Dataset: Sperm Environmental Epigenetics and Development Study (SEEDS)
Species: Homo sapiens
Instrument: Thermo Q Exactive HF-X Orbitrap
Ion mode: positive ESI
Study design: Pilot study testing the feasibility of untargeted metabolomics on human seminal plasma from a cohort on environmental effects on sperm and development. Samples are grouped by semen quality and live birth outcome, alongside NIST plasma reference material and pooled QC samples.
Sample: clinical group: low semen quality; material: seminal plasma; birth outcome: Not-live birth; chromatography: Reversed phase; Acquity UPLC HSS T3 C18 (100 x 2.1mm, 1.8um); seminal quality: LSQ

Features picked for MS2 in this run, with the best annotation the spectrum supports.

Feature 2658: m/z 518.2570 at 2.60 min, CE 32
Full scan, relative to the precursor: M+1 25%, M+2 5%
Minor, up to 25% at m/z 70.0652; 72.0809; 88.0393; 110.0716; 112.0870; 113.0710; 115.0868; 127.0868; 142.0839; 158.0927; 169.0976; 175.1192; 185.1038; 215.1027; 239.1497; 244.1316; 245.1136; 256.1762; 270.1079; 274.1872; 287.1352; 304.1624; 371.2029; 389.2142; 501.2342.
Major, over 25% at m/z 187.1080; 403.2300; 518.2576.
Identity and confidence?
C20H36N7O9+; most likely C20H35N7O9 as [M+H]+. No structure assigned. Class: Polypeptides. (p = 1.00).
Peaks: 518.2576 = precursor | 403.2300 = C16H31N6O6+ loss of C4H5NO3 | 389.2142 = C15H29N6O6+ loss of C5H7NO3 | 304.1624 = C11H22N5O5+ | 287.1352 = C11H19N4O5+ | 274.1872 = C11H24N5O3+ | 270.1079 = C11H16N3O5+ | 256.1762 = C11H22N5O2+ | 244.1316 = C11H14N7+ | 215.1027 = C9H15N2O4+ | 187.1080 = C8H15N2O3+ | 175.1192 = C6H15N4O2+ | 169.0976 = C8H13N2O2+ | 158.0927 = C6H12N3O2+ | 127.0868 = C6H11N2O+ | 115.0868 = C5H11N2O+ | 113.0710 = C5H9N2O+ | 112.0870 = C5H10N3+ | 110.0716 = C5H8N3+ | 72.0809 = C4H10N+ | 70.0652 = C4H8N+
Possible structures for C20H35N7O9 [M+H]+ (probability): 15% CC(C)C(NC(=O)C(N)CC(=O)O)C(=O)NC(CCCNC(=N)N)C(=O)NC(CCC(=O)O)C(=O)O (in silico) | 85% none of these

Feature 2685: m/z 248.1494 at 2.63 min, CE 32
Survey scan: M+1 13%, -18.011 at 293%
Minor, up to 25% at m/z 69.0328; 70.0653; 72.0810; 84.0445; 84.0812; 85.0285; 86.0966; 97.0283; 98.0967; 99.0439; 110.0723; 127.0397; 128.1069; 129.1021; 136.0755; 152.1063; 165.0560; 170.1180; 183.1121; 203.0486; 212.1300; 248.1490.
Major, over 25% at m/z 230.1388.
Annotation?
C11H22NO5+; most likely C11H21NO5 as [M+H]+. No structure assigned. Class: Organooxygen compounds. (p = 0.96).
Peaks: 248.1490 = precursor | 230.1388 = C11H20NO4+ loss of H2O | 98.0967 = C6H12N+ loss of C5H10O5 | 86.0966 = C5H12N+ loss of C6H10O5 | 84.0445 = C4H6NO+ loss of C7H16O4

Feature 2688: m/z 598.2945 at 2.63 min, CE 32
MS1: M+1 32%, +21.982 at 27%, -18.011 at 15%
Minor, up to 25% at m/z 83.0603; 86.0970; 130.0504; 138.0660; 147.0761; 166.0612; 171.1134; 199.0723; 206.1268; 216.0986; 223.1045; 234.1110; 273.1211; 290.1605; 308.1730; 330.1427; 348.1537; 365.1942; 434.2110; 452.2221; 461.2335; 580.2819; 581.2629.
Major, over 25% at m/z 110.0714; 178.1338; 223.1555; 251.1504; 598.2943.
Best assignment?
C24H40N9O9+; most likely C24H39N9O9 as [M+H]+. No structure assigned. Class: Polypeptides. (p = 1.00).
Peaks: 598.2943 = precursor | 452.2221 = C14H30N9O8+ loss of C10H10O | 365.1942 = C16H25N6O4+ | 251.1504 = C12H19N4O2+ | 223.1555 = C11H19N4O+ | 178.1338 = C10H16N3+ | 147.0761 = C5H11N2O3+ | 138.0660 = C6H8N3O+ | 110.0714 = C5H8N3+ | 86.0970 = C5H12N+

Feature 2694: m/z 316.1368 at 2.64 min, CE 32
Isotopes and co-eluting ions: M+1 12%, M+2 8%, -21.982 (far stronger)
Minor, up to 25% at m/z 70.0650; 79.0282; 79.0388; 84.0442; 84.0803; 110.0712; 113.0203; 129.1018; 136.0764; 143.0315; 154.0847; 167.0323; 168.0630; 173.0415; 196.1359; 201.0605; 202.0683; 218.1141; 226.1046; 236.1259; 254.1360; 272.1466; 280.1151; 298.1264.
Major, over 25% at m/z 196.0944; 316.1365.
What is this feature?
C12H23NNaO7+; most likely C12H23NO7 as [M+Na]+. No structure assigned. Class: Carboxylic acids and derivatives. (p = 1.00).
Peaks: 316.1365 = precursor | 298.1264 = C12H21NNaO6+ loss of H2O | 272.1466 = C11H23NNaO5+ loss of CO2 | 254.1360 = C11H21NNaO4+ loss of CH2O3 | 236.1259 = C11H19NNaO3+ loss of CH4O4 | 226.1046 = C9H17NNaO4+ loss of C3H6O3 | 202.0683 = C6H13NNaO5+ loss of C6H10O2 | 196.0944 = C8H15NNaO3+ loss of C4H8O4 | 173.0415 = C5H10NaO5+ loss of C7H13NO2 | 154.0847 = C6H13NNaO2+ loss of C6H10O5 | 143.0315 = C4H8NaO4+ loss of C8H15NO3 | 113.0203 = C3H6NaO3+ | 84.0803 = C5H10N+ | 84.0442 = C4H6NO+
Possible structures for C12H23NO7 [M+Na]+ (probability): 9% CC(C)CC(NC(C=O)C(O)C(O)C(O)CO)C(=O)O | 8% CCC(C)C(NC(C=O)C(O)C(O)C(O)CO)C(=O)O (in silico) | 83% none of these

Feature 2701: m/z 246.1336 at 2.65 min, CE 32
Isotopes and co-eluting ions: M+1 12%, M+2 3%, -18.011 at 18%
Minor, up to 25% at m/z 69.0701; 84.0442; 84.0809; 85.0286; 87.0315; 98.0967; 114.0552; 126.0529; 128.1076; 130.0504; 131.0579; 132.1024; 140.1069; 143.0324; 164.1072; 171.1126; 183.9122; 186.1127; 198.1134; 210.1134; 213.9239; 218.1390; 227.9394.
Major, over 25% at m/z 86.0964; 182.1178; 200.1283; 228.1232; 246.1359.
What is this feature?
Not annotated.

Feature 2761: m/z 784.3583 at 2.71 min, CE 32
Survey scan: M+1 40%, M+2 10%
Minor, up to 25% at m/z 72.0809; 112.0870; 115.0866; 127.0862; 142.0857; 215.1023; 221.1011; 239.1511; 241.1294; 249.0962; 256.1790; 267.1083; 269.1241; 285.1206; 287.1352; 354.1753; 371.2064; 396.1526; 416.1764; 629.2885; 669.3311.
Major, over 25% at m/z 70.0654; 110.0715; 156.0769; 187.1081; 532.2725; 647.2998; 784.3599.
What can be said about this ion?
C31H50N11O13+; most likely C31H49N11O13 as [M+H]+. No structure assigned. (p = 0.91).
Peaks: 784.3599 = precursor | 669.3311 = C27H45N10O10+ loss of C4H5NO3 | 647.2998 = C25H43N8O12+ loss of C6H7N3O | 629.2885 = C25H41N8O11+ loss of C6H9N3O2 | 354.1753 = C14H28NO9+ | 287.1352 = C11H19N4O5+ | 239.1511 = C11H19N4O2+ | 215.1023 = C9H15N2O4+ | 187.1081 = C8H15N2O3+ | 156.0769 = C6H10N3O2+ | 142.0857 = C7H12NO2+ | 127.0862 = C6H11N2O+ | 115.0866 = C5H11N2O+ | 112.0870 = C5H10N3+ | 110.0715 = C5H8N3+ | 72.0809 = C4H10N+ | 70.0654 = C4H8N+
Possible structures for C31H49N11O13 [M+H]+ (probability): 21% CC(C)C(NC(=O)C(N)CC(=O)O)C(=O)NC(CCCNC(=N)N)C(=O)NC(CCC(=O)O)C(=O)NC(CCC(=O)O)C(=O)NC(Cc1cnc[nH]1)C(=O)O (in silico) | 79% none of these

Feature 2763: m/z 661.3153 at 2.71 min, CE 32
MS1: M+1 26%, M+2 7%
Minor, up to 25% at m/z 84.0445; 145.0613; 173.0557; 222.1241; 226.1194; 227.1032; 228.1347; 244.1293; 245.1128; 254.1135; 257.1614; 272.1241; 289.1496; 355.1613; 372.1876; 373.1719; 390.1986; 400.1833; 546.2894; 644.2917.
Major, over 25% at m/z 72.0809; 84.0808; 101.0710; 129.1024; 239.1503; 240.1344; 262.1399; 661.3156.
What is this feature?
C26H45N8O12+; most likely C26H44N8O12 as [M+H]+. No structure assigned. Class: Carboxylic acids and derivatives. (p = 0.98).
Peaks: 661.3156 = precursor | 546.2894 = C22H40N7O9+ loss of C4H5NO3 | 400.1833 = C16H26N5O7+ | 272.1241 = C11H18N3O5+ | 262.1399 = C10H20N3O5+ | 257.1614 = C11H21N4O3+ | 254.1135 = C11H16N3O4+ | 245.1128 = C10H17N2O5+ | 244.1293 = C10H18N3O4+ | 240.1344 = C11H18N3O3+ | 239.1503 = C11H19N4O2+ | 228.1347 = C10H18N3O3+ | 227.1032 = C10H15N2O4+ | 226.1194 = C10H16N3O3+ | 222.1241 = C11H16N3O2+ | 173.0557 = C6H9N2O4+ | 145.0613 = C5H9N2O3+ | 129.1024 = C6H13N2O+ | 101.0710 = C4H9N2O+ | 84.0808 = C5H10N+ | 84.0445 = C4H6NO+ | 72.0809 = C4H10N+
Possible structures for C26H44N8O12 [M+H]+ (probability): 11% CC(C)C(NC(=O)CNC(=O)C(N)CC(=O)O)C(=O)NC(CCC(N)=O)C(=O)NC(CCCCN)C(=O)NC(CC(=O)O)C(=O)O (in silico) | 89% none of these

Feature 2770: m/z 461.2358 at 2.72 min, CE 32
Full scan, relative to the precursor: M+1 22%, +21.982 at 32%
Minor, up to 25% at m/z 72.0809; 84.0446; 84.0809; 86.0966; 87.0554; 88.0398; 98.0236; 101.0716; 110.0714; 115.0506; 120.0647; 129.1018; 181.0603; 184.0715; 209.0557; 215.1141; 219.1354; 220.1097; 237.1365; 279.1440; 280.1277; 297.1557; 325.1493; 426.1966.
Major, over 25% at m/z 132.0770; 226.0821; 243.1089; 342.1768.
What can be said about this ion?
C18H33N6O8+; most likely C18H32N6O8 as [M+H]+. No structure assigned. Class: Polypeptides. (p = 0.99).
Peaks: 342.1768 = C14H24N5O5+ loss of C4H9NO3 | 279.1440 = C12H23O7+ loss of C6H10N6O | 243.1089 = C9H15N4O4+ | 226.0821 = C9H12N3O4+ | 215.1141 = C8H15N4O3+ | 209.0557 = C9H9N2O4+ | 184.0715 = C7H10N3O3+ | 181.0603 = C8H9N2O3+ | 132.0770 = C4H10N3O2+ | 129.1018 = C6H13N2O+ | 120.0647 = C4H10NO3+ | 115.0506 = C4H7N2O2+ | 110.0714 = C5H8N3+ | 101.0716 = C4H9N2O+ | 98.0236 = C4H4NO2+ | 88.0398 = C3H6NO2+ | 87.0554 = C3H7N2O+ | 86.0966 = C5H12N+ | 84.0809 = C5H10N+ | 84.0446 = C4H6NO+ | 72.0809 = C4H10N+

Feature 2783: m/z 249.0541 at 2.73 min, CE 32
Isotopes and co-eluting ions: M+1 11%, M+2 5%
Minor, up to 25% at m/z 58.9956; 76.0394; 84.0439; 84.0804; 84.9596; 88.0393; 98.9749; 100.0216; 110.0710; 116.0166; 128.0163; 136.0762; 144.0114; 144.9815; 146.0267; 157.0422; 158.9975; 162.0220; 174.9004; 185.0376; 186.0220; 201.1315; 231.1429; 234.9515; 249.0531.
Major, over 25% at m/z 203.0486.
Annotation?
C8H13N2O5S+; most likely C8H12N2O5S as [M+H]+. No structure assigned. Class: Carboxylic acids and derivatives. (p = 0.97).
Peaks: 249.0531 = precursor | 203.0486 = C7H11N2O3S+ loss of CH2O2 | 162.0220 = C5H8NO3S+ loss of C3H5NO2 | 157.0422 = C6H9N2OS+ loss of C2H4O4 | 146.0267 = C5H8NO2S+ loss of C3H5NO3 | 144.0114 = C5H6NO2S+ loss of C3H7NO3 | 116.0166 = C4H6NOS+ loss of C4H7NO4 | 100.0216 = C4H6NS+ loss of C4H7NO5 | 88.0393 = C3H6NO2+ loss of C5H7NO3S
Possible structures for C8H12N2O5S [M+H]+ (probability): 17% CC1(C(=O)O)NC(C(=O)NCC(=O)O)CS1 (in silico) | 3% O=C(O)CNC(=O)C1CSCC(C(=O)O)N1 (in silico) | 80% none of these

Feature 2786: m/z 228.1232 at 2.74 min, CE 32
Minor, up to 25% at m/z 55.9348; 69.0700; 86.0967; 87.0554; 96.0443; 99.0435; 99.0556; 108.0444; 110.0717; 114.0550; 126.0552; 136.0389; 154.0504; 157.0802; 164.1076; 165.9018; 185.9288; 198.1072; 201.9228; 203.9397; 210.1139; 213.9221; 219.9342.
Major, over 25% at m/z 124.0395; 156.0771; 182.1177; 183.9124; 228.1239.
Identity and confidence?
Composition C11H18NO4+; not identified further. Another ion of the same compound would help confirm this. (p = 0.93).
Peaks: 228.1239 = precursor | 182.1177 = C10H16NO2+ loss of CH2O2 | 164.1076 = C10H14NO+ loss of CH2O2 + H2O | 154.0504 = C7H8NO3+ loss of C4H10O | 126.0552 = C6H8NO2+ loss of C5H10O2 | 124.0395 = C6H6NO2+ loss of C5H12O2 | 114.0550 = C5H8NO2+ loss of C6H10O2 | 108.0444 = C6H6NO+ loss of C5H12O3 | 99.0435 = C5H7O2+ loss of C6H11NO2 | 96.0443 = C5H6NO+ loss of C6H12O3 | 86.0967 = C5H12N+ loss of C6H6O4 | 69.0700 = C5H9+ loss of C6H9NO4

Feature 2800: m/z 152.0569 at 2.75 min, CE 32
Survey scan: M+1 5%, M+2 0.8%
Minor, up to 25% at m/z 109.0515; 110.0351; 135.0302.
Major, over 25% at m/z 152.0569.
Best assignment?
Composition C5H6N5O+; not identified further. Class: Imidazopyrimidines. (p = 1.00).
Peaks: 152.0569 = precursor | 135.0302 = C5H3N4O+ loss of NH3 | 110.0351 = C4H4N3O+ loss of CH2N2 | 109.0515 = C4H5N4+ loss of HNCO

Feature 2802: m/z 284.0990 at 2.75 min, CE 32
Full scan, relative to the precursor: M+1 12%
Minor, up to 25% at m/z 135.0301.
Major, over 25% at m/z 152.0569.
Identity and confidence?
C10H14N5O5+; most likely C10H13N5O5 as [M+H]+. No structure assigned. Class: Purine nucleosides. (p = 0.97).
Peaks: 152.0569 = C5H6N5O+ loss of C5H8O4
Possible structures for C10H13N5O5 [M+H]+ (probability): 28% Guanosine, Nc1nc2c(ncn2C2OC(CO)C(O)C2O)c(=O)[nH]1 | 4% Crotonoside, Nc1nc(O)nc2c1ncn2C1OC(CO)C(O)C1O | 68% none of these
